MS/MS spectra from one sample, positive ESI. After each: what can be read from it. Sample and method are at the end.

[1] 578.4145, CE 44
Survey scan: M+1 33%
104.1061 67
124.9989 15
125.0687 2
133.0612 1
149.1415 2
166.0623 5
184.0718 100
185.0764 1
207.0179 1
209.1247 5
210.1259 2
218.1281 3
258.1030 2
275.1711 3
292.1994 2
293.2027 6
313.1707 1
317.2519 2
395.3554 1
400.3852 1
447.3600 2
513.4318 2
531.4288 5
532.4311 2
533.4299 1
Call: LPC 22:1, C30H60NO7P, [M+H]+; lysophosphatidylcholine by its class-specific fragments. It comes off at 10.0 min.
Peak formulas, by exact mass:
  m/z 104.1061 C5H14NO+
  m/z 124.9989 C2H6O4P+
  m/z 166.0623 C5H13NO3P+
  m/z 184.0718 C5H15NO4P+

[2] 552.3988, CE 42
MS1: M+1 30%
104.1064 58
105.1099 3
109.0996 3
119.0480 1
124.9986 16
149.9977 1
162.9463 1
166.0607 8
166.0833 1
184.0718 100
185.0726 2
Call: lysophosphatidylcholine; LPC 20:0; C28H58NO7P; [M+H]+. The spectrum gives chain length, not branching or attachment site. It comes off at 10.1 min.
Peak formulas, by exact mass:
  m/z 104.1064 C5H14NO+
  m/z 124.9986 C2H6O4P+
  m/z 166.0607 C5H13NO3P+
  m/z 184.0718 C5H15NO4P+

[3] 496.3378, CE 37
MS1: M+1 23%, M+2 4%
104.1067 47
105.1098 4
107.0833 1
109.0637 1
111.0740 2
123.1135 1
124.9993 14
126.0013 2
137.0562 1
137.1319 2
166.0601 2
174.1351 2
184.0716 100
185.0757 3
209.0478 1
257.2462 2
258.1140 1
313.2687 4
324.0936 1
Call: Fragments are those of a lysophosphatidylcholine. Mass fits LPC 16:0, C24H50NO7P, as [M+H]+. It comes off at 10.2 min.
Peak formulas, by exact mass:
  m/z 104.1067 C5H14NO+
  m/z 124.9993 C2H6O4P+
  m/z 184.0716 C5H15NO4P+

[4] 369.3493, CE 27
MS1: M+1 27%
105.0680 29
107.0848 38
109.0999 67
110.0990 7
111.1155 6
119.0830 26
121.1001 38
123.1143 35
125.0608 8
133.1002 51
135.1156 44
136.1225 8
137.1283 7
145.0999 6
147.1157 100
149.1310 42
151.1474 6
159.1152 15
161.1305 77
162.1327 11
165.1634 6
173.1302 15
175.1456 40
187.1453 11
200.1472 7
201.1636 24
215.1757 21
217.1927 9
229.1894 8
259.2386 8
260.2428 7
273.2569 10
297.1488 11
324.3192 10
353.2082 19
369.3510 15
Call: Composition C27H45+; not identified further. Class: Steroids and steroid derivatives. It comes off at 10.3 min.
Peak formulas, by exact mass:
  m/z 107.0848 C8H11+
  m/z 109.0999 C8H13+
  m/z 111.1155 C8H15+
  m/z 121.1001 C9H13+
  m/z 133.1002 C10H13+
  m/z 135.1156 C10H15+
  m/z 145.0999 C11H13+
  m/z 147.1157 C11H15+
  m/z 149.1310 C11H17+
  m/z 151.1474 C11H19+
  m/z 159.1152 C12H15+
  m/z 161.1305 C12H17+
  m/z 165.1634 C12H21+
  m/z 201.1636 C15H21+
  m/z 217.1927 C16H25+
  m/z 273.2569 C20H33+ (C7H12 lost)
  m/z 369.3510 C27H45+ (precursor)

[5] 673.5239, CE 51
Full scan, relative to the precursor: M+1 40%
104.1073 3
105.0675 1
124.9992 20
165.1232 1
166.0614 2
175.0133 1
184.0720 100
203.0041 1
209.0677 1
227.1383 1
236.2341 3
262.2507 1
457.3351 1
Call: SM 32:2;O2, C37H73N2O6P, [M+H]+; sphingomyelin by its class-specific fragments. It comes off at 10.4 min.
Peak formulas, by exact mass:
  m/z 124.9992 C2H6O4P+
  m/z 184.0720 C5H15NO4P+

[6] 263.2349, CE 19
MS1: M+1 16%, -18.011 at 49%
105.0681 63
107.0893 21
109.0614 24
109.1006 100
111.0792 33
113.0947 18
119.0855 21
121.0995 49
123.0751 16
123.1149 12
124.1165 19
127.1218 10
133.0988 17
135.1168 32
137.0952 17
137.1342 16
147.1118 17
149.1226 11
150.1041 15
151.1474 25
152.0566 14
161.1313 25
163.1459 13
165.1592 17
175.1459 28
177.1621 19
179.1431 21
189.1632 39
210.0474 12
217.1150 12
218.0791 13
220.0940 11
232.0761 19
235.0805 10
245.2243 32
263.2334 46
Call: Composition C18H31O+; not identified further. It comes off at 10.5 min.
Peak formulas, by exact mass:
  m/z 109.1006 C8H13+
  m/z 111.0792 C7H11O+
  m/z 113.0947 C7H13O+
  m/z 119.0855 C9H11+
  m/z 121.0995 C9H13+
  m/z 135.1168 C10H15+
  m/z 137.0952 C9H13O+
  m/z 151.1474 C11H19+
  m/z 161.1313 C12H17+
  m/z 177.1621 C13H21+ (C5H10O lost)
  m/z 189.1632 C14H21+ (C4H10O lost)
  m/z 245.2243 C18H29+ (H2O lost)
  m/z 263.2334 C18H31O+ (precursor)

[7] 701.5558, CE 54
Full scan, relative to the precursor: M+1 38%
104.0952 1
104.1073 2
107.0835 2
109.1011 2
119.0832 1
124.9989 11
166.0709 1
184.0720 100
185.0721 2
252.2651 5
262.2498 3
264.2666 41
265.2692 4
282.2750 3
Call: [M+H]+ of SM 34:2;O2, C39H77N2O6P (rule-based lipid annotation). It comes off at 10.5 min.
Peak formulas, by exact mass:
  m/z 124.9989 C2H6O4P+
  m/z 184.0720 C5H15NO4P+
  m/z 264.2666 C18H34N+

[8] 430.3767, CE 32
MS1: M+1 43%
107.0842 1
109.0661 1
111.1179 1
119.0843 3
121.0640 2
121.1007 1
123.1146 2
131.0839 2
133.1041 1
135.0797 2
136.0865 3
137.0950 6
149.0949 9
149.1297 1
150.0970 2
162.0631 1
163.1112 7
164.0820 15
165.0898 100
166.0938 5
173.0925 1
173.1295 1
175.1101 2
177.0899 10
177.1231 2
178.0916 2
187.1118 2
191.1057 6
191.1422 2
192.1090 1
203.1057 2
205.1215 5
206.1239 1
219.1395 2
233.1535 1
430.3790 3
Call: Level 3: C29H50O2 | [M]+ | alpha-Tocopherol or isomer | Cc1c(C)c2c(c(C)c1O)CCC(C)(CCCC(C)CCCC(C)CCCC(C)C)O2 Chain, branch and double-bond positions are not determined. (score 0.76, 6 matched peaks). It comes off at 10.5 min.
Peak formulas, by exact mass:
  m/z 163.1112 C11H15O+
  m/z 165.0898 C10H13O2+
  m/z 205.1215 C13H17O2+
  m/z 430.3790 C29H50O2+ (precursor)

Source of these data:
Organism or sample type: Homo sapiens
Instrument: Agilent 6550 QTOF
Method: RPLC positive mode
Material: follicular fluid
Sample metadata: fertility status: Control; sample source: Follicular fluid
Dataset: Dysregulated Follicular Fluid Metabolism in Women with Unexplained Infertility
